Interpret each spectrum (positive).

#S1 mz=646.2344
151.039 100.0 "C8H7O3+"
169.050 27.4 "C8H9O4+"
295.081 17.7 "C14H15O7+"
313.091 24.3 "C14H17O8+"
Interpretation: Ion C28H40NO16+, likely [M+NH4]+ of C28H36O16; structure open. Class: Tannins. Estimated probability 0.99. Retention time: 4.1 min.

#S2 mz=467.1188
137.023 100.0 "C7H5O3+"
151.040 4.0 "C8H7O3+"
179.034 5.3 "C9H7O4+"
287.053 12.1
305.065 34.1 "C15H13O7+"
Interpretation: Ion C21H23O12+, likely [M+H]+ of C21H22O12; structure open. Class: Flavonoids. Estimated probability 0.96. Retention time: 3.6 min.

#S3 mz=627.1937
71.050 10.3 "C4H7O+"
85.029 19.3 "C4H5O2+"
139.039 4.6 "C7H7O3+"
151.039 100.0 "C8H7O3+"
193.050 20.3 "C10H9O4+"
301.071 15.8 "C16H13O6+"
303.052 23.9
319.046 8.7 "C15H11O8+"
319.081 82.7 "C16H15O7+"
343.081 9.8 "C18H15O7+"
533.817 4.8
Interpretation: Ion C28H35O16+, likely [M+H]+ of C28H34O16; structure open. Class: Flavonoids. Estimated probability 0.97. Retention time: 4.0 min.

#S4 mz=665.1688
59.909 5.1
109.921 5.4
257.023 6.2
323.053 38.7 "C16H12NaO6+"
341.064 17.8 "C16H14NaO7+"
409.226 8.5
485.104 63.7 "C22H22NaO11+"
486.112 38.1
503.116 59.5 "C22H24NaO12+"
515.625 6.0
647.156 30.9
665.169 100.0 "C28H34NaO17+ (precursor)"
Interpretation: Ion C28H34NaO17+, likely [M+Na]+ of C28H34O17; structure open. Estimated probability 0.97. Retention time: 3.3 min.

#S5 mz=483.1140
111.044 10.7 "C6H7O2+"
137.023 88.5 "C7H5O3+"
139.039 21.8 "C7H7O3+"
155.034 100.0 "C7H7O4+"
167.034 63.3 "C8H7O4+"
319.044 11.0 "C15H11O8+"
320.048 9.3
321.050 24.3
Interpretation: Ion C21H23O13+, likely [M+H]+ of C21H22O13; structure open. Estimated probability 0.92. Retention time: 3.9 min.

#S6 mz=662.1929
111.044 4.4 "C6H7O2+"
137.023 88.1 "C7H5O3+"
139.039 9.8 "C7H7O3+"
155.034 100.0 "C7H7O4+"
167.034 73.8 "C8H7O4+"
299.076 18.8 "C13H15O8+"
Interpretation: Ion C27H36NO18+, likely [M+NH4]+ of C27H32O18; structure open. Estimated probability 0.94. Retention time: 3.5 min.

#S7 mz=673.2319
226.105 4.4
336.248 6.9
336.282 10.8
449.180 9.8
511.180 100.0 "C22H32NaO12+"
673.228 39.4 "C28H42NaO17+ (precursor)"
Interpretation: Ion C28H42NaO17+, likely [M+Na]+ of C28H42O17; structure open. Another ion of the same compound would help confirm this. Estimated probability 0.93. Retention time: 4.2 min.

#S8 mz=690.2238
85.029 14.0 "C4H5O2+"
127.039 6.2 "C6H7O3+"
145.049 5.6 "C6H9O4+"
149.023 11.0 "C8H5O3+"
245.080 11.6 "C14H13O4+"
259.060 7.9 "C14H11O5+"
273.076 100.0 "C15H13O5+"
297.075 5.7 "C17H13O5+"
299.055 41.7 "C16H11O6+"
315.086 4.1 "C17H15O6+"
317.065 78.3 "C16H13O7+"
339.086 4.7 "C19H15O6+"
Interpretation: Ion C29H40NO18+, likely [M+NH4]+ of C29H36O18; structure open. Estimated probability 0.97. Retention time: 4.2 min.

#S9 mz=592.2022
175.039 8.6 "C10H7O3+"
178.086 17.0 "C10H12NO2+"
207.065 100.0 "C11H11O4+"
224.092 58.3 "C11H14NO4+"
351.107 9.0 "C17H19O8+"
369.118 6.9 "C17H21O9+"
592.201 10.7 "C28H34NO13+ (precursor)"
Interpretation: Ion C28H34NO13+, likely [M+H]+ of C28H33NO13; structure open. Class: Organooxygen compounds. Estimated probability 0.99. Retention time: 4.0 min.

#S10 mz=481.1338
85.029 6.6 "C4H5O2+"
151.039 100.0 "C8H7O3+"
193.049 7.6 "C10H9O4+"
301.070 4.5
319.045 29.4 "C15H11O8+"
319.081 20.3 "C16H15O7+"
Interpretation: Ion C22H25O12+, likely [M+H]+ of C22H24O12; structure open. Estimated probability 0.85. Retention time: 4.1 min.

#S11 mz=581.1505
299.054 5.9 "C16H11O6+"
329.065 56.2 "C17H13O7+"
353.066 10.6 "C19H13O7+"
359.075 4.8 "C18H15O8+"
383.076 10.6 "C20H15O8+"
395.076 5.0
413.087 24.9 "C21H17O9+"
431.097 44.6 "C21H19O10+"
449.108 100.0 "C21H21O11+"
461.109 5.0 "C22H21O11+"
581.149 42.1 "C26H29O15+ (precursor)"
Interpretation: Composition C26H29O15+; not identified further. Class: Flavonoids. Estimated probability 1.00. Retention time: 4.1 min.

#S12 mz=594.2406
85.029 39.6 "C4H5O2+"
91.054 11.7 "C7H7+"
97.029 12.1 "C5H5O2+"
103.039 32.1 "C4H7O3+"
109.029 6.9 "C6H5O2+"
113.856 5.6
127.039 100.0 "C6H7O3+"
139.831 5.3
145.050 89.2 "C6H9O4+"
163.060 75.7 "C6H11O5+"
178.086 8.1 "C10H12NO2+"
187.060 13.0 "C8H11O5+"
205.071 17.2 "C8H13O6+"
207.065 33.0 "C11H11O4+"
208.068 17.7
209.071 7.2
224.092 13.6 "C11H14NO4+"
225.096 13.4
271.081 22.2 "C12H15O7+"
289.093 19.9 "C12H17O8+"
307.102 22.0 "C12H19O9+"
433.134 8.0 "C18H25O12+"
Interpretation: Ion C25H40NO15+, likely [M+NH4]+ of C25H36O15; structure open. Class: Saccharolipids. Estimated probability 0.97. Retention time: 4.1 min.

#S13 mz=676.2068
125.060 4.7 "C7H9O2+"
139.039 5.0 "C7H7O3+"
151.039 100.0 "C8H7O3+"
167.034 29.8 "C8H7O4+"
169.049 98.4 "C8H9O4+"
313.092 5.4 "C14H17O8+"
Interpretation: Ion C28H38NO18+, likely [M+NH4]+ of C28H34O18; structure open. Estimated probability 0.96. Retention time: 4.1 min.

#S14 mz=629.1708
64.065 4.0
137.023 100.0 "C7H5O3+"
179.035 5.1 "C9H7O4+"
195.174 4.6 "C13H23O+"
287.055 12.0 "C15H11O6+"
303.052 4.7
305.065 55.8 "C15H13O7+"
329.064 5.8
353.977 5.1
379.731 4.5
510.411 5.0
582.952 5.3
Interpretation: Ion C27H33O17+, likely [M+H]+ of C27H32O17; structure open. Class: Flavonoids. Estimated probability 0.95. Retention time: 3.6 min.

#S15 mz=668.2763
85.029 41.9 "C4H5O2+"
97.029 8.3 "C5H5O2+"
103.039 44.9 "C4H7O3+"
127.039 83.3 "C6H7O3+"
145.049 94.0 "C6H9O4+"
163.060 100.0 "C6H11O5+"
165.091 13.8 "C10H13O2+"
205.071 12.3 "C8H13O6+"
271.081 23.2 "C12H15O7+"
289.092 19.7 "C12H17O8+"
307.102 28.1 "C12H19O9+"
321.727 6.1
336.222 7.8
342.371 5.7
598.320 6.0
606.732 5.9
Interpretation: Ion C28H46NO17+, likely [M+NH4]+ of C28H42O17; structure open. Estimated probability 0.95. Retention time: 4.2 min.

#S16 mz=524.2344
85.029 26.0 "C4H5O2+"
97.029 6.8 "C5H5O2+"
127.039 10.7 "C6H7O3+"
145.050 28.3 "C6H9O4+"
163.061 6.4 "C6H11O5+"
165.091 100.0 "C10H13O2+"
183.102 45.9 "C10H15O3+"
Interpretation: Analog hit: jasminoside R | CC1=C(C(=O)OC2OC(COC3OC(CO)C(O)C(O)C3O)C(O)C(O)C2O)C(C)(C)CC=C1 | [M+NH4]+ | delta +15.9949 | +O. Likely C22H34O13, observed as [M+NH4]+. Reads as an extra oxygen (hydroxylated or oxidized form). The link is tentative. Retention time: 3.8 min.

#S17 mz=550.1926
151.039 71.4 "C8H7O3+"
169.049 8.7 "C8H9O4+"
192.102 24.9 "C11H14NO2+"
207.138 5.6 "C13H19O2+"
208.142 7.9
238.107 100.0 "C12H16NO4+"
295.081 9.4
336.195 4.0
336.230 4.8
Interpretation: Ion C26H32NO12+, likely [M+H]+ of C26H31NO12; structure open. Estimated probability 0.94. Retention time: 3.9 min.

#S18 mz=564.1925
81.034 6.9 "C5H5O+"
85.029 30.2 "C4H5O2+"
87.009 4.1 "C3H3O3+"
97.029 15.2 "C5H5O2+"
99.045 6.4 "C5H7O2+"
103.040 5.8 "C4H7O3+"
105.019 17.0 "C3H5O4+"
109.029 52.5 "C6H5O2+"
127.039 100.0 "C6H7O3+"
137.060 9.7 "C8H9O2+"
145.049 36.7 "C6H9O4+"
147.029 5.9 "C5H7O5+"
159.029 11.6 "C6H7O5+"
163.061 6.2 "C6H11O5+"
165.055 4.2 "C9H9O3+"
213.039 20.3 "C9H9O6+"
231.050 46.3 "C9H11O7+"
245.081 9.6 "C14H13O4+"
249.061 9.2 "C9H13O8+"
263.092 4.2 "C14H15O5+"
273.061 6.8 "C11H13O8+"
291.071 8.0 "C11H15O9+"
357.084 6.4
375.093 9.4 "C15H19O11+"
393.102 11.1
Interpretation: Ion C23H34NO15+, likely [M+NH4]+ of C23H30O15; structure open. Estimated probability 0.99. Retention time: 4.1 min.

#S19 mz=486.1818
97.029 19.7 "C5H5O2+"
99.044 10.1 "C5H7O2+"
109.029 100.0 "C6H5O2+"
127.039 21.2 "C6H7O3+"
145.050 28.2 "C6H9O4+"
187.060 6.3 "C8H11O5+"
205.071 60.4 "C8H13O6+"
Interpretation: Ion C18H32NO14+, likely [M+NH4]+ of C18H28O14; structure open. Estimated probability 0.99. Retention time: 3.5 min.
Structure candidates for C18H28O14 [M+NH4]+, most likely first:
- CC(=O)OCC1OC(OC2(COC(C)=O)OC(CO)C(O)C2O)C(O)C(OC(C)=O)C1O, p=6%
- CC(=O)OCC1OC(CO)(OC2OC(CO)C(O)C(OC(C)=O)C2O)C(O)C1OC(C)=O, p=5%
- CC(=O)OCC1OC(OC2(CO)OC(COC(C)=O)C(OC(C)=O)C2O)C(O)C(O)C1O, p=4%
- other, p=85%

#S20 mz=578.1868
164.071 10.1 "C9H10NO2+"
175.039 9.0 "C10H7O3+"
207.065 100.0 "C11H11O4+"
210.076 42.2 "C10H12NO4+"
351.107 8.2 "C17H19O8+"
369.118 4.8 "C17H21O9+"
Interpretation: Composition C27H32NO13+; not identified further. Class: Organooxygen compounds. Estimated probability 1.00. Retention time: 3.9 min.

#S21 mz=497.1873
85.029 36.0 "C4H5O2+"
86.962 5.4
89.024 31.2 "C3H5O3+"
97.029 18.9 "C5H5O2+"
99.045 6.7 "C5H7O2+"
99.080 9.6 "C6H11O+"
109.028 6.2 "C6H5O2+"
123.081 6.5 "C8H11O+"
127.039 36.5 "C6H7O3+"
135.029 9.7 "C4H7O5+"
137.096 13.3 "C9H13O+"
141.091 5.5 "C8H13O2+"
145.050 28.8 "C6H9O4+"
158.205 5.9
183.101 83.1 "C10H15O3+"
194.804 6.5
201.112 100.0 "C10H17O4+"
219.123 7.1 "C10H19O5+"
261.061 14.2 "C10H13O8+"
302.122 5.6
418.953 6.0
Interpretation: Composition C20H33O14+; not identified further. Estimated probability 0.91. Retention time: 3.9 min.

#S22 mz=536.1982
109.029 5.5 "C6H5O2+"
127.039 36.9 "C6H7O3+"
177.055 98.1 "C10H9O3+"
195.064 4.3 "C10H11O4+"
207.066 8.7
224.092 5.4
321.097 9.1
336.157 5.4
339.107 100.0 "C16H19O8+"
351.989 5.9
Interpretation: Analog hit: Fructofuranosyl 6-O-(4-hydroxybenzoyl)-alpha-D-glucopyranoside | O=C(OCC1OC(OC2(CO)OC(CO)C(O)C2O)C(O)C(O)C1O)c1ccc(O)cc1 | [M+NH4]+ | delta +56.0262 | +C3H4O. Ion C22H34NO14+, neutral C22H30O14. The formula is firmer than the structure. Retention time: 4.0 min.

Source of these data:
Sample origin: Aechmea nudicaulis
MS platform: Orbitrap Fusion
Sample: setting: botanical garden, adult live plants; material: leaf
Title: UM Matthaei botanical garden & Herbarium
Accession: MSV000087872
